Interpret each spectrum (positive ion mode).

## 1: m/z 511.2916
120.0814 100 C8H10N+
72.0809 88 C4H10N+
219.1497 21 C13H19N2O+
166.0864 5 C9H12NO2+
171.1494 4
55.0539 2
-> Ion formula C28H39N4O5+; adduct and structure open. Class: Polypeptides. Estimated probability 1.00. RT 4.9 min.

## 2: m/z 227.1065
156.0930 100 C12H12+•
168.0922 96
199.1108 92 C14H15O+
143.0860 84 C11H11+
212.0830 82 C14H12O2+•
227.1061 71 C15H15O2+ precursor
153.0695 56 C12H9+
184.0883 56 C13H12O+•
183.1176 55 C14H15+
171.1164 48 C13H15+
171.0791 41
155.0858 40 C12H11+
169.0647 38 C12H9O+
128.0614 33 C10H8+•
158.0721 27 C11H10O+•
209.0962 25 C15H13O+
181.1004 25 C14H13+
166.0778 23 C13H10+•
197.0582 23
141.0699 17 C11H9+
142.0750 17
124.0073 16
119.0840 13
86.0937 13
185.0949 12
159.0799 12 C11H11O+
182.0701 11
69.0326 11 C4H5O+
-> Ion formula C15H15O2+; adduct and structure open. May be an in-source fragment. Estimated probability 1.00. RT 5.0 min.

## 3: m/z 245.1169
156.0927 100 C12H12+•
184.0856 54
171.1166 48 C13H15+
143.0852 45 C11H11+
43.0174 42 C2H3O+
133.0649 40 C9H9O+
146.0726 37 C10H10O+•
199.1132 36
212.0842 33
77.0360 30
166.0769 29 C13H10+•
122.0708 27
157.1020 25 C12H13+
145.0649 24 C10H9O+
70.0631 23
95.0476 23
168.0906 22
183.1166 22 C14H15+
121.0649 21 C8H9O+
81.0704 17 C6H9+
185.0942 16
179.0838 16
198.0660 16
79.0537 16 C6H7+
58.0648 16
65.0388 14 C5H5+
157.0671 14
123.0809 12 C8H11O+
-> Ion formula C15H17O3+; adduct and structure open. May be an in-source fragment. Estimated probability 1.00. RT 5.1 min.

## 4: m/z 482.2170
199.1113 100 C14H15O+
171.1168 75 C13H15+
227.1063 49 C15H15O2+
162.0547 37 C9H8NO2+
136.0759 34 C8H10NO+
237.1270 34 C17H17O+
185.0954 25 C13H13O+
156.0931 24 C12H12+•
157.1000 23
159.1167 23 C12H15+
91.0537 21 C7H7+
143.0849 20 C11H11+
43.0177 19 C2H3O+
93.0697 17 C7H9+
209.1317 16 C16H17+
184.0885 15 C13H12O+•
107.0490 14 C7H7O+
173.1319 14 C13H17+
119.0492 13 C8H7O+
131.0861 13 C10H11+
209.0962 13 C15H13O+
181.1008 12 C14H13+
183.1157 12
210.1038 11 C15H14O+•
109.0649 11 C7H9O+
155.0857 10 C12H11+
159.0805 10 C11H11O+
171.0803 10 C12H11O+
-> Ion formula C27H32NO7+; adduct and structure open. Estimated probability 0.95. RT 5.1 min.

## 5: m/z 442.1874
213.1028 100 C13H13N2O+
230.0929 18 C12H12N3O2+
442.1876 17 C25H24N5O3+ precursor
185.1076 15 C12H13N2+
424.1782 2
414.1917 2
-> Ion formula C25H24N5O3+; adduct and structure open. Class: Diazanaphthalenes. Estimated probability 1.00. RT 5.1 min.

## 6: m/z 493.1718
197.1073 100 C13H13N2+
156.0814 73 C11H10N+
58.0650 26 C3H8N+
129.0691 23 C10H9+
56.0495 22 C3H6N+
185.1077 18 C12H13N2+
147.0547 14 C8H7N2O+
182.0837 9
213.1026 9 C13H13N2O+
130.0646 7 C9H8N+
120.0447 7 C7H6NO+
241.0962 7 C14H13N2O2+
169.0781 6
69.0333 6 C4H5O+
158.0575 5
217.0579 4
286.0975 4 C18H12N3O+
288.1122 4
142.0655 4
173.0707 4
183.0918 3
171.0570 3
223.0840 3
314.0917 3
157.0829 3
196.0975 3
168.0426 3
146.0587 2
-> Ion C25H25N4O7+, likely [M+H]+ of C25H24N4O7; structure open. Estimated probability 0.91. RT 5.1 min.

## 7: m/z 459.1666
185.1071 100 C12H13N2+
243.1122 67 C14H15N2O2+
183.0913 56 C12H11N2+
225.1005 21
213.1013 19 C13H13N2O+
199.1227 17 C13H15N2+
197.1074 15 C13H13N2+
182.0954 12 C13H12N+
144.0804 7 C10H10N+
171.0538 7
369.1683 6
167.0600 6 C11H7N2+
168.0805 6 C12H10N+
271.1069 6 C15H15N2O3+
185.0704 6 C11H9N2O+
199.0502 6 C11H7N2O2+
173.0704 5 C10H9N2O+
241.0585 5
213.0658 5 C12H9N2O2+
230.0912 4
130.0641 4
211.0852 3
215.1165 3
58.0647 2
157.0757 2
188.0816 2
156.0804 2
189.0653 2
-> Best ion formula, uncertain: C25H23N4O5+. Estimated probability 0.74. RT 5.2 min.

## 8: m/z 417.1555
183.0921 100 C12H11N2+
243.1129 65 C14H15N2O2+
199.1234 26 C13H15N2+
197.1087 25
182.0965 25 C13H12N+
225.1025 24 C14H13N2O+
58.0652 15 C3H8N+
147.0556 13 C8H7N2O+
185.1084 13
167.0620 9
167.0721 7
156.0804 7 C11H10N+
173.0712 6 C10H9N2O+
185.0705 6 C11H9N2O+
130.0650 5 C9H8N+
158.0961 5 C11H12N+
271.1079 4 C15H15N2O3+
171.0917 4
286.0970 4
207.0914 3
217.0611 3
168.0815 3
82.0670 3
157.0762 3
69.0345 2
197.0711 2
144.0806 2
198.1151 2
-> Ion formula C23H21N4O4+; adduct and structure open. Estimated probability 1.00. RT 5.2 min.
Possible structures (probability): 0.30 Tryptoquivaline Q, CC1(C)NC2N(C1=O)c1ccccc1C2(O)CC(C(=O)O)n1cnc2ccccc2c1=O as [M+H-H2O]+; 0.10 Tryptoquivaline U, CC1(C)NC2N(C1=O)c1ccccc1C21CC(n2cnc3ccccc3c2=O)C(=O)O1 as [M+H]+; 0.04 CCC1NC2N(C1=O)c1ccccc1C21CC(n2cnc3ccccc3c2=O)C(=O)O1 as [M+H]+ (in silico); 0.56 none of these

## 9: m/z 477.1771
271.1077 100 C15H15N2O3+
213.1023 67 C13H13N2O+
243.1129 31 C14H15N2O2+
459.1660 31 C25H23N4O5+
397.1654 26
369.1703 21
229.0609 11 C12H9N2O3+
185.1074 9 C12H13N2+
241.0602 8 C13H9N2O3+
441.1555 6 C25H21N4O4+
431.1710 4 C24H23N4O4+
259.0706 3
225.1008 3
413.1577 3
214.1060 3
227.1161 3
189.0659 2
-> Ion C25H25N4O6+, likely [M+H]+ of C25H24N4O6; structure open. Class: Carboxylic acids and derivatives. Estimated probability 0.99. RT 5.2 min.
Possible structures for C25H24N4O6 [M+H]+ (probability): 0.23 CC(=O)c1nc2ccccc2c(=O)n1C(CC1(O)c2ccccc2N2C(=O)C(C)(C)NC21)C(=O)O; 0.77 none of these

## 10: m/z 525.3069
120.0807 100 C8H10N+
86.0966 89 C5H12N+
72.0802 50 C4H10N+
233.1644 17 C14H21N2O+
166.0863 8 C9H12NO2+
185.1652 7 C10H21N2O+
219.1498 5 C13H19N2O+
-> Ion formula C29H41N4O5+; adduct and structure open. Estimated probability 1.00. RT 5.3 min.

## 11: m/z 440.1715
185.1075 100 C12H13N2+
213.1027 15 C13H13N2O+
228.0763 15 C12H10N3O2+
168.0815 8 C12H10N+
144.0805 7 C10H10N+
199.0740 4
200.0802 3
170.0827 2
-> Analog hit: BRD-K35234321-001-01-9 | CC1C(=O)N2c3ccccc3C3(O)CC4C(=O)NC(C)(c5nc6ccccc6c(=O)n54)N1C23 | [M+H-H2O]+ | delta +14.0157 | +CH2. That gives C25H22N5O3+. Reads as one more CH2 (methylated form or homolog). The link is tentative. RT 5.3 min.

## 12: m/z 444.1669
199.0860 100 C12H11N2O+
426.1561 28 C24H20N5O3+
228.0764 23 C12H10N3O2+
444.1673 4 C24H22N5O4+ precursor
171.0917 4 C11H11N2+
187.0861 3
240.0774 2
200.0893 2
-> Ion formula C24H22N5O4+; adduct and structure open. Estimated probability 1.00. RT 5.3 min.

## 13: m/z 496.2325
150.0912 100 C9H12NO+
199.1121 98 C14H15O+
171.1171 53 C13H15+
227.1059 42 C15H15O2+
237.1267 24 C17H17O+
176.0703 23 C10H10NO2+
157.1013 22 C12H13+
156.0934 21 C12H12+•
143.0855 21 C11H11+
123.0433 18 C7H7O2+
91.0537 17 C7H7+
185.0952 16 C13H13O+
159.1165 16 C12H15+
165.0546 13 C9H9O3+
107.0490 13 C7H7O+
173.1318 12 C13H17+
43.0175 12 C2H3O+
209.0966 11 C15H13O+
93.0693 11 C7H9+
121.0648 11 C8H9O+
183.1160 11 C14H15+
184.0890 11 C13H12O+•
159.0802 11 C11H11O+
181.1003 11 C14H13+
119.0487 11 C8H7O+
209.1314 11 C16H17+
168.0927 9
105.0700 9 C8H9+
-> Ion formula C28H34NO7+; adduct and structure open. Estimated probability 0.91. RT 5.6 min.

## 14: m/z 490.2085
213.1024 100 C13H13N2O+
440.1711 11 C25H22N5O3+
228.0765 11 C12H10N3O2+
185.1079 5 C12H13N2+
-> Ion C26H28N5O5+, likely [M+H]+ of C26H27N5O5; structure open. Estimated probability 0.95. RT 5.6 min.
Possible structures for C26H27N5O5 [M+H]+ (probability): 0.22 COC1(C)N=C(O)C(CC2(O)c3ccccc3N3C(=O)C(C)(C)NC32)n2c1nc1ccccc1c2=O (in silico); 0.78 none of these

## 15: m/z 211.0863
211.0871 100 C13H11N2O+ precursor
193.0763 34 C13H9N2+
169.0762 30 C11H9N2+
167.0598 6 C11H7N2+
43.0180 1
115.0535 1
140.0481 1
-> C13H10N2O, seen as [M+H]+. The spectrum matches 1-acetyl beta carboline, CC(=O)c1nccc2c1[nH]c1ccccc12 (MSI level 2). Belongs to Harmala alkaloids. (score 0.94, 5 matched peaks). RT 5.6 min.

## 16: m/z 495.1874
495.1876 100 C25H27N4O7+ precursor
191.0815 84 C10H11N2O2+
460.1740 66 C25H24N4O5+•
459.1667 58 C25H23N4O5+
427.1399 36 C24H19N4O4+
241.0968 31 C14H13N2O2+
477.1768 21 C25H25N4O6+
409.1286 17
186.0785 15 C11H10N2O+•
270.0995 12 C15H14N2O3+•
441.1545 10 C25H21N4O4+
269.0923 8 C15H13N2O3+
287.1028 7 C15H15N2O4+
271.1064 5
273.0858 5
255.0752 4
381.1335 3
383.1119 3
189.0651 3
199.0870 3
415.1383 2
173.0706 2
461.1757 2
-> Ion C25H27N4O7+, likely [M+H]+ of C25H26N4O7; structure open. Class: Carboxylic acids and derivatives. Estimated probability 0.97. RT 5.7 min.

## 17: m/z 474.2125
199.1231 100 C13H15N2+
227.1166 22 C12H13N5+•
185.1070 11 C12H13N2+
118.0645 10 C8H8N+
182.0974 8
170.0976 7
188.0792 6
157.0764 5 C10H9N2+
169.0763 5 C11H9N2+
183.0909 5 C12H11N2+
184.0991 4
173.0710 4
230.0904 3
72.0817 3
158.0958 3
144.0802 3
213.1003 3
167.0726 2
156.0814 2
-> Ion formula C26H28N5O4+; adduct and structure open. Class: Diazanaphthalenes. Estimated probability 0.95. RT 5.7 min.

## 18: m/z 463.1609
183.0920 100 C12H11N2+
171.0909 42 C11H11N2+
173.0709 32 C10H9N2O+
156.0805 28 C11H10N+
199.0863 16 C12H11N2O+
210.0792 11 C13H10N2O+•
158.0837 11 C10H10N2+•
182.0837 10
186.0789 8
155.0715 8
169.0748 6
146.0608 6 C9H8NO+
130.0651 6 C9H8N+
185.1074 6 C12H13N2+
197.0705 6 C12H9N2O+
147.0545 5 C8H7N2O+
158.0613 5
154.0659 5 C11H8N+
212.0919 4 C10H14NO4+
227.0805 4 C13H11N2O2+
129.0706 4 C10H9+
181.0775 4
191.0822 4
188.0691 4
199.1101 3
169.0524 3
168.0825 3
159.0667 3
-> Ion formula C24H23N4O6+; adduct and structure open. Estimated probability 0.94. RT 5.7 min.

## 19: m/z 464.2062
199.1121 100 C14H15O+
227.1063 77 C15H15O2+
220.0978 27
245.1173 26 C15H17O3+
171.1171 20 C13H15+
93.0697 18 C7H9+
184.0951 14
183.0921 13
201.1274 9 C14H17O+
173.1330 9 C13H17+
137.0590 8 C8H9O2+
185.0967 8 C13H13O+
157.1014 7 C12H13+
107.0492 7 C7H7O+
183.1162 6 C14H15+
114.0551 6 C5H8NO2+
209.0972 6
147.0800 6 C10H11O+
217.1218 6 C14H17O2+
159.0805 5 C11H11O+
145.0644 5 C10H9O+
191.0788 5
446.1959 4 C27H28NO5+
95.0476 4
200.0904 4
186.0784 4
173.0948 4
121.0660 3
-> Ion formula C27H30NO6+; adduct and structure open. Estimated probability 0.99. RT 5.7 min.

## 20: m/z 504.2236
199.0870 100 C12H11N2O+
228.0764 25 C12H10N3O2+
426.1553 11 C24H20N5O3+
171.0902 7
240.0765 3
-> Ion C27H30N5O5+, likely [M+H]+ of C27H29N5O5; structure open. Class: Diazanaphthalenes. Estimated probability 0.94. RT 5.7 min.

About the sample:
Organism or sample type: Penicillium atrosanguineum
MS platform: 6545 Q-TOF LC/MS
Preparation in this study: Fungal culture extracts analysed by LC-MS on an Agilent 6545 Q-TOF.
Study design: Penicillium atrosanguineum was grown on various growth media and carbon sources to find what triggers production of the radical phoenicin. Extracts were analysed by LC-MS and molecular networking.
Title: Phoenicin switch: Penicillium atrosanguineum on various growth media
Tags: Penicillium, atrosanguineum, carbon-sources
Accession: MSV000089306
